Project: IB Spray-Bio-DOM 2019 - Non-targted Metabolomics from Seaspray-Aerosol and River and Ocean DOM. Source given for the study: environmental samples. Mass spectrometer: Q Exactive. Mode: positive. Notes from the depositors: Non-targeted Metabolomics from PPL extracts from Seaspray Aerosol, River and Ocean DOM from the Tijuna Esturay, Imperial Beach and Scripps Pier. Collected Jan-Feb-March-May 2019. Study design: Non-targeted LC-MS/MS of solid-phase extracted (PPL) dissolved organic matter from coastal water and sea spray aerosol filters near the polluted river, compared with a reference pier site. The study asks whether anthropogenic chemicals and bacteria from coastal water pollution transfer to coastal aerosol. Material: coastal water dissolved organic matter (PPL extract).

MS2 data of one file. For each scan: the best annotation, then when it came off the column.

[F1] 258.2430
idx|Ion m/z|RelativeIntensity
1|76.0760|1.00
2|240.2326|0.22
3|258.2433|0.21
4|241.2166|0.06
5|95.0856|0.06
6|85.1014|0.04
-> Putatively Lauric isopropanolamide (C15H31NO2, [M+H]+): CCCCCCCCCCCC(=O)NCC(C)O Chain, branch and double-bond positions are not determined. Belongs to Lipids and lipid-like molecules > Fatty Acyls. RT = 10.0 min.
Assigned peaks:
  258.2433 precursor
  241.2166 C15H29O2+
  240.2326 C15H30NO+
  95.0856 C7H11+
  85.1014 C6H13+
  76.0760 C3H10NO+

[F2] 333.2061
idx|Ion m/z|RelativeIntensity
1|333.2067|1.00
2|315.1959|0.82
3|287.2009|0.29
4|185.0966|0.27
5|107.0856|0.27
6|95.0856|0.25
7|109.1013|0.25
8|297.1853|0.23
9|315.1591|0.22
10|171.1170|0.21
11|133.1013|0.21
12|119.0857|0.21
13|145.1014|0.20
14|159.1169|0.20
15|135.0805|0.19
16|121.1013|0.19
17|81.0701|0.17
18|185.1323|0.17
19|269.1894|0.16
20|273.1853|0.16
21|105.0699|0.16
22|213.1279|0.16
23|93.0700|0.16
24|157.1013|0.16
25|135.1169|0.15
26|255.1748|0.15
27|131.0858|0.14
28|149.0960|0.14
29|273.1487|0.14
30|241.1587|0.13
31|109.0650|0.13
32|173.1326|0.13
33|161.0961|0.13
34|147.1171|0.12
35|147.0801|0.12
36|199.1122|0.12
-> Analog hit: 3,8,12,16-tetramethyl-7,18-dioxatricyclo[13.3.0.06,8]octadeca-2,11,15-trien-17-one | CC1=CCCC2(C)OC2CCC(C)=CC2OC(=O)C(C)=C2CC1 | [M+H]+ | delta +15.9949 | +O. Ion C20H29O4+, neutral C20H28O4. The link is tentative. RT = 9.6 min.
Assigned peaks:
  333.2067 precursor
  315.1959 C20H27O3+
  297.1853 C20H25O2+
  287.2009 C19H27O2+
  273.1853 C18H25O2+
  269.1894 C19H25O+
  241.1587 C17H21O+
  213.1279 C15H17O+
  199.1122 C14H15O+
  185.1323 C14H17+
  173.1326 C13H17+
  171.1170 C13H15+
  161.0961 C11H13O+
  159.1169 C12H15+
  157.1013 C12H13+
  149.0960 C10H13O+
  147.1171 C11H15+
  147.0801 C10H11O+
  135.1169 C10H15+
  135.0805 C9H11O+
  133.1013 C10H13+
  131.0858 C10H11+
  121.1013 C9H13+
  119.0857 C9H11+
  109.1013 C8H13+
  109.0650 C7H9O+
  107.0856 C8H11+
  105.0699 C8H9+
  95.0856 C7H11+
  93.0700 C7H9+
  81.0701 C6H9+

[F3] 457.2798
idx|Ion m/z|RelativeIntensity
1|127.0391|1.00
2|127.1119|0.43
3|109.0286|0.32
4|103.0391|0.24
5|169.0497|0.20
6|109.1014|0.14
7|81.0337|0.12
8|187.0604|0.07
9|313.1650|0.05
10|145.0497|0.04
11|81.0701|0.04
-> Ion formula C24H41O8+; adduct and structure open. (p = 1.00). RT = 10.1 min.
Assigned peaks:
  313.1650 C16H25O6+
  187.0604 C8H11O5+
  169.0497 C8H9O4+
  145.0497 C6H9O4+
  127.1119 C8H15O+
  127.0391 C6H7O3+
  109.1014 C8H13+
  109.0286 C6H5O2+
  103.0391 C4H7O3+
  81.0701 C6H9+
  81.0337 C5H5O+

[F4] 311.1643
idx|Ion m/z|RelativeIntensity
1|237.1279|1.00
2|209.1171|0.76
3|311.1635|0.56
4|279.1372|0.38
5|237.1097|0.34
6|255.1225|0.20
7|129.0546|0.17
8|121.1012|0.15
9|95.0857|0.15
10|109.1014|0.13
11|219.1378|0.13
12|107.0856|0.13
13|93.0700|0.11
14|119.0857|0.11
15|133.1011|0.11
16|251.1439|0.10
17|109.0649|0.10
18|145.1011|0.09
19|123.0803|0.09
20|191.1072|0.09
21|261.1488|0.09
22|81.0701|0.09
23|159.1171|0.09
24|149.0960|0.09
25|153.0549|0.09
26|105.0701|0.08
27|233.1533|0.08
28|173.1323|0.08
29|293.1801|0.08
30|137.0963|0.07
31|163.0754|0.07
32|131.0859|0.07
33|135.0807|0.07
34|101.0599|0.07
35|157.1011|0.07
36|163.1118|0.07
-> Ion formula C20H23O3+; adduct and structure open. (p = 0.99). RT = 9.7 min.
Assigned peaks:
  311.1635 precursor
  279.1372 C19H19O2+
  261.1488 C16H21O3+
  251.1439 C18H19O+
  237.1279 C17H17O+
  219.1378 C14H19O2+
  209.1171 C12H17O3+
  191.1072 C12H15O2+
  173.1323 C13H17+
  163.1118 C11H15O+
  163.0754 C10H11O2+
  159.1171 C12H15+
  157.1011 C12H13+
  153.0549 C8H9O3+
  149.0960 C10H13O+
  137.0963 C9H13O+
  135.0807 C9H11O+
  133.1011 C10H13+
  131.0859 C10H11+
  129.0546 C6H9O3+
  123.0803 C8H11O+
  121.1012 C9H13+
  119.0857 C9H11+
  109.1014 C8H13+
  109.0649 C7H9O+
  107.0856 C8H11+
  105.0701 C8H9+
  101.0599 C5H9O2+
  95.0857 C7H11+
  93.0700 C7H9+
  81.0701 C6H9+

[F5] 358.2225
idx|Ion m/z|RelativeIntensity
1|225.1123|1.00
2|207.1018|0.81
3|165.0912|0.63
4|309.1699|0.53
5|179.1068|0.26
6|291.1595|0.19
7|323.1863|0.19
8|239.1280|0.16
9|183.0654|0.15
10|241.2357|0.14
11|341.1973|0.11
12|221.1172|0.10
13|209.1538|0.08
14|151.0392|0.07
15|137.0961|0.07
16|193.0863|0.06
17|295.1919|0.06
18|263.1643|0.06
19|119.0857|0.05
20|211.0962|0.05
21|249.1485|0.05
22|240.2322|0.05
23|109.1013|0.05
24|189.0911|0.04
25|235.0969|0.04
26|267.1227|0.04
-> Likely formula C18H28O6 ([M+NH4]+, ion C18H32NO6+). (p = 0.99). RT = 9.3 min.
Assigned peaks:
  323.1863 C18H27O5+
  309.1699 C17H25O5+
  291.1595 C17H23O4+
  263.1643 C16H23O3+
  249.1485 C15H21O3+
  240.2322 C15H30NO+
  239.1280 C13H19O4+
  225.1123 C12H17O4+
  211.0962 C11H15O4+
  209.1538 C13H21O2+
  193.0863 C11H13O3+
  189.0911 C12H13O2+
  183.0654 C9H11O4+
  179.1068 C11H15O2+
  165.0912 C10H13O2+
  151.0392 C8H7O3+
  137.0961 C9H13O+
  119.0857 C9H11+
  109.1013 C8H13+

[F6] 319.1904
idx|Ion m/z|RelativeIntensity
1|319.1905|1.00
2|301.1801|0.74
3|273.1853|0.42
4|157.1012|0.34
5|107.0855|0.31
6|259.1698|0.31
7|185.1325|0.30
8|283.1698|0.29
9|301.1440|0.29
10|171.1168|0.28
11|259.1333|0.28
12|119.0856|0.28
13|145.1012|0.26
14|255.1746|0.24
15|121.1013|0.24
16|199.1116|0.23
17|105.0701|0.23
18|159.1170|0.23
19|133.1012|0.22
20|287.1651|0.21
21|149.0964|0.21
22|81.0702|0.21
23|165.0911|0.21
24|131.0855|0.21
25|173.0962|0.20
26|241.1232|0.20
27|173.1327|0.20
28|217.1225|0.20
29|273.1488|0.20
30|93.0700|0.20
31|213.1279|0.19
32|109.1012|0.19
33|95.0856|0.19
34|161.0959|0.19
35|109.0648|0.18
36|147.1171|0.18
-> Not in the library, but it fragments like 3,8,12,16-tetramethyl-7,18-dioxatricyclo[13.3.0.06,8]octadeca-2,11,15-trien-17-one (CC1=CCCC2(C)OC2CCC(C)=CC2OC(=O)C(C)=C2CC1) offset by +1.9793 = +O -CH2. So [M+H]+ of C19H26O4. The scaffold is a hypothesis. RT = 8.7 min.
Assigned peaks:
  319.1905 precursor
  301.1801 C19H25O3+
  283.1698 C19H23O2+
  273.1853 C18H25O2+
  259.1698 C17H23O2+
  255.1746 C18H23O+
  241.1232 C16H17O2+
  213.1279 C15H17O+
  199.1116 C14H15O+
  185.1325 C14H17+
  173.1327 C13H17+
  173.0962 C12H13O+
  171.1168 C13H15+
  165.0911 C10H13O2+
  161.0959 C11H13O+
  159.1170 C12H15+
  157.1012 C12H13+
  149.0964 C10H13O+
  147.1171 C11H15+
  133.1012 C10H13+
  131.0855 C10H11+
  121.1013 C9H13+
  119.0856 C9H11+
  109.1012 C8H13+
  109.0648 C7H9O+
  107.0855 C8H11+
  105.0701 C8H9+
  95.0856 C7H11+
  93.0700 C7H9+
  81.0702 C6H9+

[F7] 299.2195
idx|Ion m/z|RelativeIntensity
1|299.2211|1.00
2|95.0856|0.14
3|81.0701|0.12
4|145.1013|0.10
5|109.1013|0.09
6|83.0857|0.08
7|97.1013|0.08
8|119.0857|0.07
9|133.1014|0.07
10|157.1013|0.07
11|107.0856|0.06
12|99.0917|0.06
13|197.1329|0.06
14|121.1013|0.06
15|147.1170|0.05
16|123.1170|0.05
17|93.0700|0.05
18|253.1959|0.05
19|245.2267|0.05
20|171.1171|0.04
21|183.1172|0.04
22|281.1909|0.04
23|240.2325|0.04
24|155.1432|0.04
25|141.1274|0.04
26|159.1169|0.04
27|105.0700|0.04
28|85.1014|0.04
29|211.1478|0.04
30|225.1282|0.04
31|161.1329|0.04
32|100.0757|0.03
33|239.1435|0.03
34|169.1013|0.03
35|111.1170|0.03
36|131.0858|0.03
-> Likely formula C15H32O4 ([M+Na]+, ion C15H32NaO4+). Another ion of the same compound would help confirm this. (p = 0.93). RT = 10.0 min.
Assigned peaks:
  299.2211 precursor
  161.1329 C12H17+
  155.1432 C10H19O+
  147.1170 C11H15+
  141.1274 C9H17O+
  133.1014 C10H13+
  123.1170 C9H15+
  121.1013 C9H13+
  119.0857 C9H11+
  111.1170 C8H15+
  109.1013 C8H13+
  107.0856 C8H11+
  105.0700 C8H9+
  97.1013 C7H13+
  95.0856 C7H11+
  93.0700 C7H9+
  85.1014 C6H13+
  83.0857 C6H11+
  81.0701 C6H9+
